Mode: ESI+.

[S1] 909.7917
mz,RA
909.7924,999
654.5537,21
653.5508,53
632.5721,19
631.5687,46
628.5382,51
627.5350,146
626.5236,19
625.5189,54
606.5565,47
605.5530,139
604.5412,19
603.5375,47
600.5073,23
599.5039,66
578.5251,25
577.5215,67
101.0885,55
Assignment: Ion C57H106NaO6+, likely [M+Na]+ of C57H106O6; structure open. Likely class: Glycerolipids. Elutes at 1716 s.
Fragment ions: 577.5215 = C37H69O4+ | 603.5375 = C39H71O4+ | 605.5530 = C39H73O4+ | 625.5189 = C39H70NaO4+ | 627.5350 = C39H72NaO4+ | 631.5687 = C41H75O4+ | 653.5508 = C41H74NaO4+ | 909.7924 = C57H106NaO6+ (precursor)

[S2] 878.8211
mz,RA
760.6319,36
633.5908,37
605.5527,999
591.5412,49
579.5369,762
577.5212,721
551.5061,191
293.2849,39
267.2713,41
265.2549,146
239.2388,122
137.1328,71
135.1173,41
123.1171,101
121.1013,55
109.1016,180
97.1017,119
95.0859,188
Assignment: [M+NH4]+ of TG 52:1, C55H104O6 (rule-based lipid annotation). Elutes at 1717 s.
Fragment ions: 95.0859 = C7H11+ | 97.1017 = C7H13+ | 109.1016 = C8H13+ | 121.1013 = C9H13+ | 123.1171 = C9H15+ | 135.1173 = C10H15+ | 137.1328 = C10H17+ | 239.2388 = C16H31O+ | 551.5061 = C35H67O4+ | 577.5212 = C37H69O4+ | 579.5369 = C37H71O4+ | 605.5527 = C39H73O4+

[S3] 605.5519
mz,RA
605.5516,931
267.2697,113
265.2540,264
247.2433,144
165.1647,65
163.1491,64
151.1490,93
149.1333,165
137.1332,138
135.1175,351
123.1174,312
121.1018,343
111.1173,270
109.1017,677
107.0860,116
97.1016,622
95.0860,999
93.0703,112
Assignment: Ion formula C39H73O4+; adduct and structure open. Likely class: Glycerolipids. Elutes at 1722 s.
Fragment ions: 93.0703 = C7H9+ | 95.0860 = C7H11+ | 97.1016 = C7H13+ | 107.0860 = C8H11+ | 109.1017 = C8H13+ | 111.1173 = C8H15+ | 121.1018 = C9H13+ | 123.1174 = C9H15+ | 135.1175 = C10H15+ | 137.1332 = C10H17+ | 149.1333 = C11H17+ | 151.1490 = C11H19+ | 163.1491 = C12H19+ | 165.1647 = C12H21+ | 247.2433 = C18H31+ | 265.2540 = C18H33O+ | 267.2697 = C18H35O+ | 605.5516 = C39H73O4+ (precursor)

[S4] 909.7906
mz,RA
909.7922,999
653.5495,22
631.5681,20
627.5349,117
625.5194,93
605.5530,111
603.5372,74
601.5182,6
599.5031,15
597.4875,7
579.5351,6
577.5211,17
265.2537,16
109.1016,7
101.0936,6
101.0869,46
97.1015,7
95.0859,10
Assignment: Ion C57H106NaO6+, likely [M+Na]+ of C57H106O6; structure open. Likely class: Glycerolipids. Elutes at 1725 s.
Fragment ions: 95.0859 = C7H11+ | 97.1015 = C7H13+ | 109.1016 = C8H13+ | 265.2537 = C18H33O+ | 579.5351 = C35H72NaO4+ | 597.4875 = C37H66NaO4+ | 599.5031 = C37H68NaO4+ | 601.5182 = C37H70NaO4+ | 603.5372 = C39H71O4+ | 605.5530 = C39H73O4+ | 625.5194 = C39H70NaO4+ | 627.5349 = C39H72NaO4+ | 653.5495 = C41H74NaO4+ | 909.7922 = C57H106NaO6+ (precursor)

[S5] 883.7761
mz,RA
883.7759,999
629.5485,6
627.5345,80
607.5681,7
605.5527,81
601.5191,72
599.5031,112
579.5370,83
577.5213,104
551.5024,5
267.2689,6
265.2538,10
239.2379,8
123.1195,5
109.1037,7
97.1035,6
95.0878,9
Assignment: Ion C55H104NaO6+, likely [M+Na]+ of C55H104O6; structure open. Likely class: Glycerolipids. Elutes at 1726 s.
Fragment ions: 239.2379 = C16H31O+ | 265.2538 = C18H33O+ | 267.2689 = C18H35O+ | 551.5024 = C33H68NaO4+ | 577.5213 = C37H69O4+ | 579.5370 = C37H71O4+ | 599.5031 = C37H68NaO4+ | 601.5191 = C37H70NaO4+ | 627.5345 = C39H72NaO4+ | 629.5485 = C39H74NaO4+ | 883.7759 = C55H104NaO6+ (precursor)

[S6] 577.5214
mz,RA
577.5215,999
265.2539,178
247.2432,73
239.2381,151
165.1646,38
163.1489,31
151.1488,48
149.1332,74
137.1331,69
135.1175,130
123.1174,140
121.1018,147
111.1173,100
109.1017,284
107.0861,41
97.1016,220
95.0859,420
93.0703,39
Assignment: Ion formula C37H69O4+; adduct and structure open. Likely class: Glycerolipids. Elutes at 1730 s.
Fragment ions: 93.0703 = C7H9+ | 95.0859 = C7H11+ | 97.1016 = C7H13+ | 107.0861 = C8H11+ | 109.1017 = C8H13+ | 111.1173 = C8H15+ | 121.1018 = C9H13+ | 123.1174 = C9H15+ | 135.1175 = C10H15+ | 137.1331 = C10H17+ | 149.1332 = C11H17+ | 151.1488 = C11H19+ | 163.1489 = C12H19+ | 165.1646 = C12H21+ | 239.2381 = C16H31O+ | 247.2432 = C18H31+ | 265.2539 = C18H33O+ | 577.5215 = C37H69O4+ (precursor)

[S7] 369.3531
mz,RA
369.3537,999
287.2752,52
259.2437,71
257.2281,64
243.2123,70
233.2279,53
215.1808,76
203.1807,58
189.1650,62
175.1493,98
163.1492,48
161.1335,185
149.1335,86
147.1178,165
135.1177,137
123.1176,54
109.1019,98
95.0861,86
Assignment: Ion formula C27H45+; adduct and structure open. Elutes at 1741 s.
Fragment ions: 95.0861 = C7H11+ | 109.1019 = C8H13+ | 123.1176 = C9H15+ | 135.1177 = C10H15+ | 147.1178 = C11H15+ | 149.1335 = C11H17+ | 161.1335 = C12H17+ | 163.1492 = C12H19+ | 175.1493 = C13H19+ | 189.1650 = C14H21+ | 203.1807 = C15H23+ | 215.1808 = C16H23+ | 233.2279 = C17H29+ | 243.2123 = C18H27+ | 257.2281 = C19H29+ | 259.2437 = C19H31+ | 287.2752 = C21H35+ (loss of C6H10) | 369.3537 = C27H45+ (precursor)

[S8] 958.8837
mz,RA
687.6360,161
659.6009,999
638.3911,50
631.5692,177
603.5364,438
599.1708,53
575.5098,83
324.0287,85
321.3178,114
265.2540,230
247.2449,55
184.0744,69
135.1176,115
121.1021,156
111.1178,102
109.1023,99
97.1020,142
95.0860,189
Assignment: [M+NH4]+ of TG 58:3, C61H112O6 (rule-based lipid annotation). Elutes at 1742 s.
Fragment ions: 95.0860 = C7H11+ | 97.1020 = C7H13+ | 109.1023 = C8H13+ | 111.1178 = C8H15+ | 121.1021 = C9H13+ | 135.1176 = C10H15+ | 265.2540 = C18H33O+ | 603.5364 = C39H71O4+ | 631.5692 = C41H75O4+ | 659.6009 = C43H79O4+

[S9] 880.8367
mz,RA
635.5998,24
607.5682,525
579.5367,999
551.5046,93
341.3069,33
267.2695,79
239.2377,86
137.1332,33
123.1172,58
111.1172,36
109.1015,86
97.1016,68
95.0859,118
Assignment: triacylglycerol; TG 52:0; C55H106O6; [M+NH4]+. Elutes at 1747 s.
Fragment ions: 95.0859 = C7H11+ | 97.1016 = C7H13+ | 109.1015 = C8H13+ | 123.1172 = C9H15+ | 239.2377 = C16H31O+ | 267.2695 = C18H35O+ | 551.5046 = C35H67O4+ | 579.5367 = C37H71O4+ | 607.5682 = C39H75O4+

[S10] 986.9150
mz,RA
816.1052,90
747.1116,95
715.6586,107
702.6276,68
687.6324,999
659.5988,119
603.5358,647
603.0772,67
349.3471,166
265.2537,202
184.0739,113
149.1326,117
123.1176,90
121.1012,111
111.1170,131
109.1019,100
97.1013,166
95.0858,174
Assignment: [M+NH4]+ of TG 60:3, C63H116O6 (rule-based lipid annotation). Elutes at 1768 s.
Fragment ions: 95.0858 = C7H11+ | 97.1013 = C7H13+ | 109.1019 = C8H13+ | 111.1170 = C8H15+ | 121.1012 = C9H13+ | 123.1176 = C9H15+ | 149.1326 = C11H17+ | 265.2537 = C18H33O+ | 349.3471 = C24H45O+ | 603.5358 = C39H71O4+ | 659.5988 = C43H79O4+ | 687.6324 = C45H83O4+

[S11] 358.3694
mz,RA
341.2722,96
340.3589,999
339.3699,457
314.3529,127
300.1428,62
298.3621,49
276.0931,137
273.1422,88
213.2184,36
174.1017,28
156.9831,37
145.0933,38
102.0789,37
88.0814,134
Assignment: Ion formula C22H48NO2+; adduct and structure open. Elutes at 1891 s.
Fragment ions: 340.3589 = C22H46NO+ (loss of H2O)

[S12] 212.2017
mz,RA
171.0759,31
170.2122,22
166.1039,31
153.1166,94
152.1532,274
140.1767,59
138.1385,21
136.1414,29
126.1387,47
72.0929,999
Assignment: Ion formula C13H26NO+; adduct and structure open. Elutes at 1926 s.

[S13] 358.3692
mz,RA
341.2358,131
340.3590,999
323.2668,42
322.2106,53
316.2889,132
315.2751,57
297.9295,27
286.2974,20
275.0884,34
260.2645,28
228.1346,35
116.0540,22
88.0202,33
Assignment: Ion formula C22H48NO2+; adduct and structure open. Elutes at 1939 s.
Fragment ions: 340.3590 = C22H46NO+ (loss of H2O)

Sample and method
Sample origin: Homo sapiens
Mass spectrometer: LTQ Orbitrap Velos
Preparation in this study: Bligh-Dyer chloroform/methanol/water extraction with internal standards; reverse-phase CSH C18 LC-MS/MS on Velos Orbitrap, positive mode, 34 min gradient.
Material: cells
Strain: HEK293T
Time: 48 h
Study: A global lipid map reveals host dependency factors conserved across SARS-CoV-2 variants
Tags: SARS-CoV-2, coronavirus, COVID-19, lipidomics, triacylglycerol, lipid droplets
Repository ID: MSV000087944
